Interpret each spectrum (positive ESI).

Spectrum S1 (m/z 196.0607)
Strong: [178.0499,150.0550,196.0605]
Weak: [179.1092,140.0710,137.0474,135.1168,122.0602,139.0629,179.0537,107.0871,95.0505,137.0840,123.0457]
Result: C9H10NO4+; most likely C9H9NO4 as [M+H]+. No structure assigned. Confidence 0.91. Observed at 0.2 min.
Chance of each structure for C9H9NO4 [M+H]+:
0.37 2-Hydroxy-7-methoxy-2H-1,4-benzoxazin-3(4H)-one, COc1ccc2c(c1)OC(O)C(=O)N2
0.63 none of these
Assigned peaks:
196.0605 = C9H10NO4+ precursor
178.0499 = C9H8NO3+
150.0550 = C8H8NO2+
140.0710 = C7H10NO2+
123.0457 = C7H7O2+
122.0602 = C7H8NO+
95.0505 = C6H7O+

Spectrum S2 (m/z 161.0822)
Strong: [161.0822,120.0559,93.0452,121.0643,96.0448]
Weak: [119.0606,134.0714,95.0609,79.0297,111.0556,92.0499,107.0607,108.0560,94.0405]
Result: Composition C8H9N4+; not identified further. Confidence 1.00. Observed at 0.3 min.
Assigned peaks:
161.0822 = C8H9N4+ precursor
134.0714 = C7H8N3+
120.0559 = C6H6N3+
119.0606 = C7H7N2+
108.0560 = C5H6N3+
107.0607 = C6H7N2+
95.0609 = C5H7N2+
94.0405 = C4H4N3+
93.0452 = C5H5N2+
92.0499 = C6H6N+
79.0297 = C4H3N2+

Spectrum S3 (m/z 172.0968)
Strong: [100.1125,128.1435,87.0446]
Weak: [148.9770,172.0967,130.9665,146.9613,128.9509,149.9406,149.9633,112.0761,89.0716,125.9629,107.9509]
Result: Composition C8H14NO3+; not identified further. Confidence 0.93. Observed at 0.5 min.
Assigned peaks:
172.0967 = C8H14NO3+ precursor
112.0761 = C6H10NO+
100.1125 = C6H14N+
87.0446 = C4H7O2+

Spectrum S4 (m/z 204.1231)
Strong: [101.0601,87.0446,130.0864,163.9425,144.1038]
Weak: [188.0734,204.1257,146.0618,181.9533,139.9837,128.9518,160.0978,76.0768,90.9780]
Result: Composition C9H18NO4+; not identified further. Confidence 0.99. Observed at 0.6 min.
Assigned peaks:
204.1257 = C9H18NO4+ precursor
160.0978 = C7H14NO3+
144.1038 = C7H14NO2+
130.0864 = C6H12NO2+
101.0601 = C5H9O2+
87.0446 = C4H7O2+
76.0768 = C3H10NO+

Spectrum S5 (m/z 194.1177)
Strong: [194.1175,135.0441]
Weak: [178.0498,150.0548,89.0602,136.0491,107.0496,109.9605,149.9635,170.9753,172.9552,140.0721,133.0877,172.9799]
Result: Composition C11H16NO2+; not identified further. Confidence 0.98. Observed at 0.7 min.
Assigned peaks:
194.1175 = C11H16NO2+ precursor
150.0548 = C8H8NO2+
135.0441 = C8H7O2+
107.0496 = C7H7O+

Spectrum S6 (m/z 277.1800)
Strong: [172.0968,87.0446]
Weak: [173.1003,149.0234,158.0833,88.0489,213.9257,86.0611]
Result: Not annotated. Observed at 0.8 min.

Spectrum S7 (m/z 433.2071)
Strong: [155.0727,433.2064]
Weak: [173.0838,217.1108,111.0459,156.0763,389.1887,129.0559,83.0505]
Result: Unassigned. Observed at 1.0 min.

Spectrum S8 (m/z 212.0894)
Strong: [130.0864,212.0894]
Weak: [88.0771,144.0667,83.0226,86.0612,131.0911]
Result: C8H15NNaO4+; most likely C8H15NO4 as [M+Na]+. No structure assigned. Likely class: Carboxylic acids and derivatives. Confidence 0.95. Observed at 1.0 min.
Chance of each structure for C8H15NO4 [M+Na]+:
0.20 CC(=O)OCCN(CCO)C(C)=O (in silico)
0.04 2-(2-acetyloxyethylamino)ethyl acetate, CC(=O)OCCNCCOC(C)=O
0.76 none of these
Assigned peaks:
212.0894 = C8H15NNaO4+ precursor
144.0667 = C6H10NO3+
130.0864 = C6H12NO2+
88.0771 = C4H10NO+
86.0612 = C4H8NO+

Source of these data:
MS platform: Q-Exactive
Method: Q-Exactive LC-MS/MS
Run type: blank
Dataset: 3D-Maize I
